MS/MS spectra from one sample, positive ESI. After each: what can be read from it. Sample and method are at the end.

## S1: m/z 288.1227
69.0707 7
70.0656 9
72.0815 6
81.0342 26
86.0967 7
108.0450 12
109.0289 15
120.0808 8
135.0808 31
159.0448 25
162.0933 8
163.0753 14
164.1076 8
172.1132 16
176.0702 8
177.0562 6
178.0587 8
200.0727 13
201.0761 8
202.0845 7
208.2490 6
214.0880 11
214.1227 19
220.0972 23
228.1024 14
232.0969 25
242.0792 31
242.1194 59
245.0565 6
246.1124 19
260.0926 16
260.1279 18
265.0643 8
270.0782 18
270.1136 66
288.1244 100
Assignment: Composition C16H18NO4+; not identified further. Estimated probability 1.00. Observed at 618 s.
Peak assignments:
  69.0707 C5H9+
  70.0656 C4H8N+
  72.0815 C4H10N+
  81.0342 C5H5O+
  86.0967 C5H12N+
  108.0450 C6H6NO+
  109.0289 C6H5O2+
  120.0808 C8H10N+
  135.0808 C9H11O+
  159.0448 C10H7O2+
  163.0753 C10H11O2+
  164.1076 C10H14NO+
  172.1132 C12H14N+
  177.0562 C10H9O3+
  214.0880 C13H12NO2+ loss of C3H6O2
  214.1227 C14H16NO+ loss of C2H2O3
  220.0972 C12H14NO3+ loss of C4H4O
  228.1024 C14H14NO2+ loss of C2H4O2
  232.0969 C13H14NO3+ loss of C3H4O
  242.1194 C15H16NO2+ loss of CH2O2
  260.0926 C14H14NO4+ loss of C2H4
  270.1136 C16H16NO3+ loss of H2O
  288.1244 precursor

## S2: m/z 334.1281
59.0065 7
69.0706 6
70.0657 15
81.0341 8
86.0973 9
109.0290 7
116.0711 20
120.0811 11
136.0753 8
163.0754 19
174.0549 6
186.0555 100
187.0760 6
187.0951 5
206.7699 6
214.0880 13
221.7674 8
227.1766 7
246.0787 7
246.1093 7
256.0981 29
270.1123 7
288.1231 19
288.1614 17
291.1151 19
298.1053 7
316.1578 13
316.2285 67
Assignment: Composition C17H20NO6+; not identified further. Estimated probability 0.97. Observed at 618 s.
Peak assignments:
  69.0706 C5H9+
  70.0657 C4H8N+
  81.0341 C5H5O+
  86.0973 C5H12N+
  109.0290 C6H5O2+
  116.0711 C5H10NO2+
  120.0811 C8H10N+
  136.0753 C8H10NO+
  163.0754 C10H11O2+
  174.0549 C10H8NO2+
  186.0555 C11H8NO2+
  187.0760 C12H11O2+
  214.0880 C13H12NO2+
  256.0981 C15H14NO3+ loss of C2H6O3

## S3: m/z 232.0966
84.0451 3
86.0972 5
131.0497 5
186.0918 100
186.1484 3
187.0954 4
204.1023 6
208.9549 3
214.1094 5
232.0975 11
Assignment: Composition C13H14NO3+; not identified further. Estimated probability 0.99. Observed at 621 s.
Peak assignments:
  131.0497 C9H7O+
  186.0918 C12H12NO+ loss of CH2O2
  204.1023 C12H14NO2+ loss of CO
  232.0975 precursor

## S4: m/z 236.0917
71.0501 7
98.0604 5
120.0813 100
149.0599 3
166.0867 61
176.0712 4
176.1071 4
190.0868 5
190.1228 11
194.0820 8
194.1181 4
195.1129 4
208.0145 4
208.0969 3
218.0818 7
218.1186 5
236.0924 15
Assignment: Ion C12H14NO4+, likely [M+H]+ of C12H13NO4; structure open. Class: Carboxylic acids and derivatives. Estimated probability 0.97. Observed at 622 s.
Peak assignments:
  71.0501 C4H7O+
  98.0604 C5H8NO+
  120.0813 C8H10N+
  166.0867 C9H12NO2+ loss of C3H2O2
  190.0868 C11H12NO2+ loss of CH2O2
  194.0820 C10H12NO3+ loss of C2H2O
  218.0818 C12H12NO3+ loss of H2O
  236.0924 precursor
Ranked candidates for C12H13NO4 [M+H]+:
  2-(2-oxopropanoylamino)-3-phenylpropanoic acid, CC(=O)C(=O)NC(Cc1ccccc1)C(=O)O: 0.17
  none of these: 0.83

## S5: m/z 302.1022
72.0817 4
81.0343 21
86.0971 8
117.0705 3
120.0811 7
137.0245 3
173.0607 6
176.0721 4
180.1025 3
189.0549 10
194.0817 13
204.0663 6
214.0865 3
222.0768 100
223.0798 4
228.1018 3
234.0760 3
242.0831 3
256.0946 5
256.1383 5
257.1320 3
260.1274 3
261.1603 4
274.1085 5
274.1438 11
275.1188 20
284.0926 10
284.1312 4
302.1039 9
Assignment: Composition C16H16NO5+; not identified further. Estimated probability 0.95. Observed at 623 s.
Peak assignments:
  72.0817 C4H10N+
  81.0343 C5H5O+
  120.0811 C8H10N+
  173.0607 C11H9O2+
  189.0549 C11H9O3+
  194.0817 C10H12NO3+
  204.0663 C11H10NO3+ loss of C5H6O2
  222.0768 C11H12NO4+ loss of C5H4O
  274.1085 C15H16NO4+ loss of CO
  284.0926 C16H14NO4+ loss of H2O
  302.1039 precursor

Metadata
Source given for the study: cereal vinegar sediment (food)
Instrument: Q Exactive HF-X
Preparation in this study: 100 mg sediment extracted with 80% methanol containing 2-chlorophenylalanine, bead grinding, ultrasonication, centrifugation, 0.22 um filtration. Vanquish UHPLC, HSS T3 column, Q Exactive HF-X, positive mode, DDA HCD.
Material: cereal vinegar sediment
Method: positive mode, HSS T3, Q Exactive HF-X
Extract: 80% methanol
Dataset: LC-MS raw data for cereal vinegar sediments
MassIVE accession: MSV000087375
